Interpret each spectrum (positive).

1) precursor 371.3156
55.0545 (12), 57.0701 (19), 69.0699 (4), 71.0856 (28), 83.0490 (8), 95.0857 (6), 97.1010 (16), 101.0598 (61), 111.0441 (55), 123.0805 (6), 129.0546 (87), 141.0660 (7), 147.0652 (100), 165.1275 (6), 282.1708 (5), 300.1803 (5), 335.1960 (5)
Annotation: [M+H]+ of C22H42O4. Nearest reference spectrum Di(2-ethylhexyl) adipate, CCCCC(CC)COC(=O)CCCCC(=O)OCC(CC)CCCC; the fit is partial, so an isomer is as likely. Observed at 1.1 min.
Annotated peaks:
  147.0652 C6H11O4+
  129.0546 C6H9O3+
  111.0441 C6H7O2+
  101.0598 C5H9O2+
  83.0490 C5H7O+
  71.0856 C5H11+
  57.0701 C4H9+
  55.0545 C4H7+

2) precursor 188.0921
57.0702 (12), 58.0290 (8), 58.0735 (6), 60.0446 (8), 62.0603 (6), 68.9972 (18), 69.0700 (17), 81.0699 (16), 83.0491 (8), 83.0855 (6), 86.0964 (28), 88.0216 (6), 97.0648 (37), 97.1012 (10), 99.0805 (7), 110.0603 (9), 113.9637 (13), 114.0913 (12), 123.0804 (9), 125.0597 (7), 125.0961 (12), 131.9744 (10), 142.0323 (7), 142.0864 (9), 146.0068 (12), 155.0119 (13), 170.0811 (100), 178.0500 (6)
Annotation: The ion is C8H14NO4+. Observed at 1.2 min.
Annotated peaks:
  170.0811 C8H12NO3+ loss of H2O
  142.0864 C7H12NO2+ loss of CH2O2
  125.0597 C7H9O2+ loss of CH5NO2
  114.0913 C6H12NO+ loss of C2H2O3
  110.0603 C6H8NO+ loss of C2H6O3
  99.0805 C6H11O+ loss of C2H3NO3
  97.1012 C7H13+ loss of CHNO4
  97.0648 C6H9O+ loss of C2H5NO3
  86.0964 C5H12N+
  83.0855 C6H11+
  83.0491 C5H7O+
  81.0699 C6H9+
  69.0700 C5H9+
  68.9972 C3HO2+
  62.0603 C2H8NO+
  60.0446 C2H6NO+
  58.0290 C2H4NO+
  57.0702 C4H9+

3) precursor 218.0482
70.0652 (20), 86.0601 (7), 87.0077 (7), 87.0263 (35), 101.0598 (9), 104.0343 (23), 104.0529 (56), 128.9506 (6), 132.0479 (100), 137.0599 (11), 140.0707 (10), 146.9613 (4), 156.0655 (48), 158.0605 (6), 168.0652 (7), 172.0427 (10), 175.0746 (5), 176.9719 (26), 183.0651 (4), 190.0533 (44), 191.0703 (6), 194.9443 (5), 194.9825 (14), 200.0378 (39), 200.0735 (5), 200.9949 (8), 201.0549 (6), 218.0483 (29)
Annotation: Best ion formula, uncertain: C8H12NO4S+. Observed at 0.8 min.
Annotated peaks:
  218.0483 C8H12NO4S+ precursor
  200.0378 C8H10NO3S+ loss of H2O
  190.0533 C7H12NO3S+ loss of CO
  172.0427 C7H10NO2S+ loss of CH2O2
  168.0652 C8H10NO3+ loss of H2OS
  156.0655 C7H10NO3+ loss of CH2OS
  140.0707 C7H10NO2+ loss of CH2O2S
  137.0599 C8H9O2+ loss of H3NO2S
  132.0479 C5H10NOS+ loss of C3H2O3
  104.0529 C4H10NS+
  104.0343 C3H6NO3+
  101.0598 C5H9O2+
  87.0263 C4H7S+
  87.0077 C3H3O3+
  86.0601 C4H8NO+
  70.0652 C4H8N+

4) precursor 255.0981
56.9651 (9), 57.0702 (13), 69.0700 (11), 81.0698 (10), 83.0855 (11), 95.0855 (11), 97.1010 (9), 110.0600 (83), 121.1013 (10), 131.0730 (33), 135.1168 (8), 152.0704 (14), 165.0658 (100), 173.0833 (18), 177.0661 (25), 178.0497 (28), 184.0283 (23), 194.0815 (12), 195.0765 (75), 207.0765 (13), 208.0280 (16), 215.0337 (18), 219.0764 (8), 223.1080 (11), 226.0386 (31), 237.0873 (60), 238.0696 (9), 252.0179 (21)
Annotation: The ion is C11H15N2O5+. Likely class: Benzene and substituted derivatives. Observed at 1.3 min.
Annotated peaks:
  237.0873 C11H13N2O4+ loss of H2O
  219.0764 C11H11N2O3+ loss of 2 H2O
  207.0765 C10H11N2O3+ loss of CH4O2
  195.0765 C9H11N2O3+ loss of C2H4O2
  194.0815 C10H12NO3+ loss of CH3NO2
  178.0497 C9H8NO3+ loss of C2H7NO2
  177.0661 C9H9N2O2+ loss of C2H6O3
  165.0658 C8H9N2O2+ loss of C3H6O3
  152.0704 C8H10NO2+
  135.1168 C10H15+
  131.0730 C9H9N+•
  121.1013 C9H13+
  110.0600 C6H8NO+
  97.1010 C7H13+
  95.0855 C7H11+
  83.0855 C6H11+
  81.0698 C6H9+
  69.0700 C5H9+
  57.0702 C4H9+

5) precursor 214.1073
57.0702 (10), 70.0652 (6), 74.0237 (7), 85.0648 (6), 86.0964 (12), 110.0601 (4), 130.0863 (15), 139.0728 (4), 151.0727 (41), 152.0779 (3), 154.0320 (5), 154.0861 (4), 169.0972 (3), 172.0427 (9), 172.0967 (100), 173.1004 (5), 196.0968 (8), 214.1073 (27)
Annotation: The ion is C10H16NO4+. Observed at 1.3 min.
Annotated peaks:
  214.1073 C10H16NO4+ precursor
  196.0968 C10H14NO3+ loss of H2O
  172.0967 C8H14NO3+ loss of C2H2O
  130.0863 C6H12NO2+ loss of C4H4O2
  110.0601 C6H8NO+
  86.0964 C5H12N+
  85.0648 C5H9O+
  74.0237 C2H4NO2+
  70.0652 C4H8N+
  57.0702 C4H9+

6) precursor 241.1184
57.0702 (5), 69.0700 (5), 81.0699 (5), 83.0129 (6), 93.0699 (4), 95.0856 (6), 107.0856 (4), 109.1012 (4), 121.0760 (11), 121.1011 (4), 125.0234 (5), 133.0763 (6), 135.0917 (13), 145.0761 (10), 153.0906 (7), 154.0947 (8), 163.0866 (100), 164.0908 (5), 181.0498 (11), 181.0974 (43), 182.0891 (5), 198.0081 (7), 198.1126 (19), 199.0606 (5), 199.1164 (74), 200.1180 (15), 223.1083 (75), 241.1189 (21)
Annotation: Ion C11H17N2O4+, likely [M+H]+ of C11H16N2O4; structure open. Observed at 1.3 min.
Annotated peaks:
  241.1189 C11H17N2O4+ precursor
  223.1083 C11H15N2O3+ loss of H2O
  198.1126 C10H16NO3+ loss of HNCO
  181.0974 C9H13N2O2+ loss of C2H4O2
  181.0498 C9H9O4+ loss of C2H8N2
  163.0866 C9H11N2O+ loss of C2H6O3
  153.0906 C9H13O2+ loss of C2H4N2O2
  145.0761 C9H9N2+ loss of C2H8O4
  135.0917 C8H11N2+
  133.0763 C8H9N2+
  125.0234 C6H5O3+
  121.1011 C9H13+
  121.0760 C7H9N2+
  109.1012 C8H13+
  107.0856 C8H11+
  95.0856 C7H11+
  93.0699 C7H9+
  83.0129 C4H3O2+
  81.0699 C6H9+
  69.0700 C5H9+
  57.0702 C4H9+

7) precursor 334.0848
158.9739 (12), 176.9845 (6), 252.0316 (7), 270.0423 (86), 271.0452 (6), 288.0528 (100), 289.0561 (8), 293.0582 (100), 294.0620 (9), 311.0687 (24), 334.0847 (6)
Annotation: No annotation. Observed at 1.1 min.

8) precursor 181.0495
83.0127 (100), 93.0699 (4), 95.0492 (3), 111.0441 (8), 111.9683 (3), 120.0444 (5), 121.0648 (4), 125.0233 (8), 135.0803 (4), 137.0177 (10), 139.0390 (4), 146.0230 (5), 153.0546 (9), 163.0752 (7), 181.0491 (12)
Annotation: The ion is C9H9O4+. Observed at 1.3 min.
Annotated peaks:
  181.0491 C9H9O4+ precursor
  153.0546 C8H9O3+ loss of CO
  125.0233 C6H5O3+ loss of C3H4O
  111.0441 C6H7O2+ loss of C3H2O2
  83.0127 C4H3O2+ loss of C5H6O2

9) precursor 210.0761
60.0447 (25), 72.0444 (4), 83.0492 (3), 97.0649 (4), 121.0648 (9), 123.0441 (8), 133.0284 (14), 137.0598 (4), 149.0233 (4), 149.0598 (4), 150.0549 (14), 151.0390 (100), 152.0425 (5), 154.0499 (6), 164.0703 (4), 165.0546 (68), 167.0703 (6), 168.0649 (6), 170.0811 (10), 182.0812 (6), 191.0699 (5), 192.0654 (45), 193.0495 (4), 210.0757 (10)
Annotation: Ion C10H12NO4+, likely [M+H]+ of C10H11NO4; structure open. Observed at 1.2 min.
Annotated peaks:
  210.0757 C10H12NO4+ precursor
  192.0654 C10H10NO3+ loss of H2O
  182.0812 C9H12NO3+ loss of CO
  168.0649 C8H10NO3+ loss of C2H2O
  167.0703 C9H11O3+ loss of HNCO
  165.0546 C9H9O3+ loss of CH3NO
  164.0703 C9H10NO2+ loss of CH2O2
  154.0499 C7H8NO3+ loss of C3H4O
  151.0390 C8H7O3+ loss of C2H5NO
  150.0549 C8H8NO2+ loss of C2H4O2
  149.0233 C8H5O3+ loss of C2H7NO
  133.0284 C8H5O2+ loss of C2H7NO2
  123.0441 C7H7O2+ loss of C3H5NO2
  121.0648 C8H9O+ loss of C2H3NO3
  97.0649 C6H9O+
  60.0447 C2H6NO+

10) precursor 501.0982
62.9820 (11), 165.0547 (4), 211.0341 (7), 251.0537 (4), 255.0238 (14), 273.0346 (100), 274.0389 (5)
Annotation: Unassigned. Observed at 1.0 min.

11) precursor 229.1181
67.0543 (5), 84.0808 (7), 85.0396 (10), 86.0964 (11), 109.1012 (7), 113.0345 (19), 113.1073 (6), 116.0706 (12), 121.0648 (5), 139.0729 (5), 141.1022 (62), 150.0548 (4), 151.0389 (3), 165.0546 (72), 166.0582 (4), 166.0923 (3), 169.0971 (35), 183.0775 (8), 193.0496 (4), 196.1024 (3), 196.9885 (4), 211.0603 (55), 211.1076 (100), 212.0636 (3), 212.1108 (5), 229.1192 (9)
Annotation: Ion C10H17N2O4+, likely [M+H]+ of C10H16N2O4; structure open. Observed at 1.1 min.
Annotated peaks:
  229.1192 C10H17N2O4+ precursor
  211.1076 C10H15N2O3+ loss of H2O
  183.0775 C8H11N2O3+ loss of C2H6O
  169.0971 C8H13N2O2+ loss of C2H4O2
  165.0546 C9H9O3+ loss of CH8N2O
  141.1022 C7H13N2O+ loss of C3H4O3
  121.0648 C8H9O+
  116.0706 C5H10NO2+
  113.1073 C6H13N2+
  113.0345 C4H5N2O2+
  109.1012 C8H13+
  86.0964 C5H12N+
  85.0396 C3H5N2O+
  84.0808 C5H10N+
  67.0543 C5H7+
Ranked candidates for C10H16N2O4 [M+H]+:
  23% CC(C)CC1NC(=O)C(CC(=O)O)NC1=O
  77% other

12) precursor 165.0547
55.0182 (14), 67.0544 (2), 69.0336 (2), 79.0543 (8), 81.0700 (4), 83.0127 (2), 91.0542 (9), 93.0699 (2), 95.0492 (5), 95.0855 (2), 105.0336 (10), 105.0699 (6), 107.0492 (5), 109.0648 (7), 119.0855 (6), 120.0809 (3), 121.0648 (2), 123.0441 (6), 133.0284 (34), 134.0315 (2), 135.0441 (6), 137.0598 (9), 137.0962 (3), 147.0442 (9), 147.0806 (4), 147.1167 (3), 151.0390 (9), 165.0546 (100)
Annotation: The ion is C9H9O3+. Observed at 0.8 min.
Annotated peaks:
  165.0546 C9H9O3+ precursor
  151.0390 C8H7O3+ loss of CH2
  147.0442 C9H7O2+ loss of H2O
  137.0598 C8H9O2+ loss of CO
  135.0441 C8H7O2+ loss of CH2O
  133.0284 C8H5O2+ loss of CH4O
  123.0441 C7H7O2+ loss of C2H2O
  121.0648 C8H9O+ loss of CO2
  109.0648 C7H9O+ loss of C2O2
  107.0492 C7H7O+ loss of C2H2O2
  105.0336 C7H5O+ loss of C2H4O2
  95.0492 C6H7O+ loss of C3H2O2
  93.0699 C7H9+ loss of C2O3
  91.0542 C7H7+ loss of C2H2O3
  83.0127 C4H3O2+ loss of C5H6O
  81.0700 C6H9+ loss of C3O3
  79.0543 C6H7+ loss of C3H2O3
  69.0336 C4H5O+ loss of C5H4O2
  67.0544 C5H7+ loss of C4H2O3
  55.0182 C3H3O+

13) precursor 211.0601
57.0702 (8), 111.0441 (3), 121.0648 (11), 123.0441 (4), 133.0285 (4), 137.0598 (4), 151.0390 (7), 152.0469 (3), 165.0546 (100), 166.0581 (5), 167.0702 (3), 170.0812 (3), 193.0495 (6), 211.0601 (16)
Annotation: The ion is C10H11O5+. Observed at 1.1 min.
Annotated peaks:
  211.0601 C10H11O5+ precursor
  193.0495 C10H9O4+ loss of H2O
  165.0546 C9H9O3+ loss of CH2O2
  151.0390 C8H7O3+ loss of C2H4O2
  133.0285 C8H5O2+ loss of C2H6O3
  123.0441 C7H7O2+ loss of C3H4O3
  121.0648 C8H9O+ loss of C2H2O4

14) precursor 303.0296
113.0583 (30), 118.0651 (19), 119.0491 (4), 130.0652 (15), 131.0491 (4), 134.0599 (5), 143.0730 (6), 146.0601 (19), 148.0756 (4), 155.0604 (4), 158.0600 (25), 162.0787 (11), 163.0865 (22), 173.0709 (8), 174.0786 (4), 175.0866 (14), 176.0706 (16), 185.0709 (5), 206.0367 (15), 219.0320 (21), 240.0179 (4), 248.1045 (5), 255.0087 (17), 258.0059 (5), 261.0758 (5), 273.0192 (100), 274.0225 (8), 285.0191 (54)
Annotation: Ion C12H13Cl2N2O3+, likely [M+H]+ of C12H12Cl2N2O3; structure open. Observed at 1.1 min.
Annotated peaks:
  285.0191 C12H11Cl2N2O2+ loss of H2O
  273.0192 C11H11Cl2N2O2+ loss of CH2O
  255.0087 C11H9Cl2N2O+ loss of CH4O2
  219.0320 C11H8ClN2O+ loss of CH5ClO2
  206.0367 C11H9ClNO+ loss of CH4ClNO2
  185.0709 C11H9N2O+
  176.0706 C10H10NO2+
  175.0866 C10H11N2O+
  173.0709 C10H9N2O+
  163.0865 C9H11N2O+
  162.0787 C9H10N2O+•
  158.0600 C10H8NO+
  155.0604 C10H7N2+
  148.0756 C9H10NO+
  146.0601 C9H8NO+
  134.0599 C8H8NO+
  131.0491 C9H7O+
  130.0652 C9H8N+
  119.0491 C8H7O+
  118.0651 C8H8N+

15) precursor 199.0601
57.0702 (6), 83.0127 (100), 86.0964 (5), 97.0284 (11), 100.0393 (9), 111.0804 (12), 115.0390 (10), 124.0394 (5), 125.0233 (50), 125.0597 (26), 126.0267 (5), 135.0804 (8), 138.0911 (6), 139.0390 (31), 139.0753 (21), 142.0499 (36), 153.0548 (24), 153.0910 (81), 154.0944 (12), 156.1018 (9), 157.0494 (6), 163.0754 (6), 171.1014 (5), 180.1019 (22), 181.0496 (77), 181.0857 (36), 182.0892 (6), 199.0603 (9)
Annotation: Ion C9H11O5+, likely [M+H]+ of C9H10O5; structure open. Observed at 1.3 min.
Annotated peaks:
  199.0603 C9H11O5+ precursor
  181.0496 C9H9O4+ loss of H2O
  157.0494 C7H9O4+ loss of C2H2O
  153.0548 C8H9O3+ loss of CH2O2
  139.0390 C7H7O3+ loss of C2H4O2
  125.0597 C7H9O2+ loss of C2H2O3
  125.0233 C6H5O3+ loss of C3H6O2
  115.0390 C5H7O3+ loss of C4H4O2
  111.0804 C7H11O+ loss of C2O4
  97.0284 C5H5O2+
  83.0127 C4H3O2+

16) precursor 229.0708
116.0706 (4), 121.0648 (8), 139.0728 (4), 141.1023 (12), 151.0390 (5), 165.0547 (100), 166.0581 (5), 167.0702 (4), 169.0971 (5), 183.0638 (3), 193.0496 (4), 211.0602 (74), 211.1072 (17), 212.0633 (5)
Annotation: Ion C10H13O6+, likely [M+H]+ of C10H12O6; structure open. Observed at 1.0 min.
Annotated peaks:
  211.0602 C10H11O5+ loss of H2O
  193.0496 C10H9O4+ loss of 2 H2O
  165.0547 C9H9O3+ loss of CH2O2 + H2O
  151.0390 C8H7O3+ loss of C2H6O3
  121.0648 C8H9O+

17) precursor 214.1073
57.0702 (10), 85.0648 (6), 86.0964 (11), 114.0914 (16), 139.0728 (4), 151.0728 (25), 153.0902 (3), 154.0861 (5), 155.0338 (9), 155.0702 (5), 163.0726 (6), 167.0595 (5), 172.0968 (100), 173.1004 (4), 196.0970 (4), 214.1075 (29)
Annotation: The ion is C10H16NO4+. Observed at 0.9 min.
Annotated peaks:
  214.1075 C10H16NO4+ precursor
  196.0970 C10H14NO3+ loss of H2O
  172.0968 C8H14NO3+ loss of C2H2O
  155.0702 C8H11O3+ loss of C2H5NO
  155.0338 C7H7O4+ loss of C3H9N
  154.0861 C8H12NO2+ loss of C2H4O2
  114.0914 C6H12NO+
  86.0964 C5H12N+
  85.0648 C5H9O+
  57.0702 C4H9+

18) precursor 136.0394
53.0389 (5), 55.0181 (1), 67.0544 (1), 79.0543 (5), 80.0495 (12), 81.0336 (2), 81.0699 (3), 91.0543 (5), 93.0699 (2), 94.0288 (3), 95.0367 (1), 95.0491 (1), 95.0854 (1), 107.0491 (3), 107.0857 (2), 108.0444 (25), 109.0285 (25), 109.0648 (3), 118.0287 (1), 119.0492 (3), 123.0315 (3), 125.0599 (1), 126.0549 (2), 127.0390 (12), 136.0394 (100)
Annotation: The ion is C7H6NO2+. May be an in-source fragment. Observed at 1.1 min.
Annotated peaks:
  136.0394 C7H6NO2+ precursor
  123.0315 C6H5NO2+•
  109.0285 C6H5O2+ loss of HCN
  108.0444 C6H6NO+ loss of CO
  94.0288 C5H4NO+ loss of C2H2O
  81.0336 C5H5O+ loss of C2HNO
  80.0495 C5H6N+ loss of C2O2
  55.0181 C3H3O+ loss of C4H3NO
  53.0389 C4H5+ loss of C3HNO2

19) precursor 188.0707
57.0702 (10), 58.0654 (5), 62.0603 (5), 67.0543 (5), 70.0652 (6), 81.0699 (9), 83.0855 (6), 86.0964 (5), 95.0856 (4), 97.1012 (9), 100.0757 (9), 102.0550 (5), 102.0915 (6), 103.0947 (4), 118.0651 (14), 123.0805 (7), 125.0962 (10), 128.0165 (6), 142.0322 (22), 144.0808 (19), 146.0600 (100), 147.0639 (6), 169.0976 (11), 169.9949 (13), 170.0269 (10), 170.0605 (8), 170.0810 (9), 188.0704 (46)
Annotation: The ion is C11H10NO2+. Observed at 0.8 min.
Annotated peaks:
  188.0704 C11H10NO2+ precursor
  170.0605 C11H8NO+ loss of H2O
  146.0600 C9H8NO+ loss of C2H2O
  144.0808 C10H10N+ loss of CO2
  118.0651 C8H8N+ loss of C3H2O2
  67.0543 C5H7+

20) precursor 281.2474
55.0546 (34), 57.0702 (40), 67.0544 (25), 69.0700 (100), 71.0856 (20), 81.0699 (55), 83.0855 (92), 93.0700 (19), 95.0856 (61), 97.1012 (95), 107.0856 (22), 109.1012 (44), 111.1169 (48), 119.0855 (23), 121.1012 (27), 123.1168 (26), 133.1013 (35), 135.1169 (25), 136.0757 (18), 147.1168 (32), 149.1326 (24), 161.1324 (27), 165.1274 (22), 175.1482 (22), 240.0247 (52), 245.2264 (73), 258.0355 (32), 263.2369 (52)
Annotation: The ion is C18H33O2+. Likely class: Fatty Acyls. Observed at 1.3 min.
Annotated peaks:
  263.2369 C18H31O+ loss of H2O
  245.2264 C18H29+ loss of 2 H2O
  165.1274 C11H17O+
  149.1326 C11H17+
  147.1168 C11H15+
  135.1169 C10H15+
  133.1013 C10H13+
  123.1168 C9H15+
  121.1012 C9H13+
  119.0855 C9H11+
  111.1169 C8H15+
  109.1012 C8H13+
  107.0856 C8H11+
  97.1012 C7H13+
  95.0856 C7H11+
  93.0700 C7H9+
  83.0855 C6H11+
  81.0699 C6H9+
  71.0856 C5H11+
  69.0700 C5H9+
  67.0544 C5H7+
  57.0702 C4H9+
  55.0546 C4H7+

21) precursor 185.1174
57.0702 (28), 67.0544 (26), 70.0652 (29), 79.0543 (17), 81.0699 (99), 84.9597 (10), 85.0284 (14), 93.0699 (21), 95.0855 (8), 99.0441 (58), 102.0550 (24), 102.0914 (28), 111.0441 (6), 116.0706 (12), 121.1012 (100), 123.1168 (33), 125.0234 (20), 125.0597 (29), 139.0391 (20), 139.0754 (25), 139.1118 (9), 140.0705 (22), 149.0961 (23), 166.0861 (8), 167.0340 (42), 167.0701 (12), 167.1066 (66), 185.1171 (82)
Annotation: Level 4: C10H17O3+. Observed at 0.8 min.
Annotated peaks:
  185.1171 C10H17O3+ precursor
  167.1066 C10H15O2+ loss of H2O
  149.0961 C10H13O+ loss of 2 H2O
  139.1118 C9H15O+ loss of CH2O2
  139.0754 C8H11O2+ loss of C2H6O
  125.0597 C7H9O2+ loss of C3H8O
  123.1168 C9H15+ loss of CH2O3
  121.1012 C9H13+ loss of CH2O2 + H2O
  111.0441 C6H7O2+ loss of C4H10O
  99.0441 C5H7O2+ loss of C5H10O
  95.0855 C7H11+ loss of C3H6O3
  93.0699 C7H9+ loss of C3H8O3
  85.0284 C4H5O2+
  81.0699 C6H9+
  79.0543 C6H7+
  67.0544 C5H7+
  57.0702 C4H9+

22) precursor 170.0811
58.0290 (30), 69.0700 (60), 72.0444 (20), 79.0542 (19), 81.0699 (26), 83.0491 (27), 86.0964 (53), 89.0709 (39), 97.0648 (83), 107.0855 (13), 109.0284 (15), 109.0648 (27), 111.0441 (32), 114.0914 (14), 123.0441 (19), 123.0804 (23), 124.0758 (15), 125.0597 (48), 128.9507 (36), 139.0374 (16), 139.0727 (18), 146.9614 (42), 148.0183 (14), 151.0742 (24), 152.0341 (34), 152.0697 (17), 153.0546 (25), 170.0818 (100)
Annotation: The ion is C8H12NO3+. Observed at 1.2 min.
Annotated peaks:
  170.0818 C8H12NO3+ precursor
  153.0546 C8H9O3+ loss of NH3
  152.0697 C8H10NO2+ loss of H2O
  125.0597 C7H9O2+ loss of CH3NO
  124.0758 C7H10NO+ loss of CH2O2
  123.0441 C7H7O2+ loss of CH5NO
  114.0914 C6H12NO+ loss of C2O2
  111.0441 C6H7O2+ loss of C2H5NO
  109.0648 C7H9O+ loss of CH3NO2
  109.0284 C6H5O2+ loss of C2H7NO
  97.0648 C6H9O+ loss of C2H3NO2
  86.0964 C5H12N+ loss of C3O3
  83.0491 C5H7O+ loss of C3H5NO2
  81.0699 C6H9+ loss of C2H3NO3
  79.0542 C6H7+ loss of C2H5NO3
  72.0444 C3H6NO+ loss of C5H6O2
  69.0700 C5H9+
  58.0290 C2H4NO+

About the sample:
Organism: Alternaria
Acquired on: Q Exactive
Time: 3 weeks
Method: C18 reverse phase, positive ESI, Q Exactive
Extract: ethyl acetate
Material: fungal culture extract
Title: Chemical and Genetic Fungal Diversity
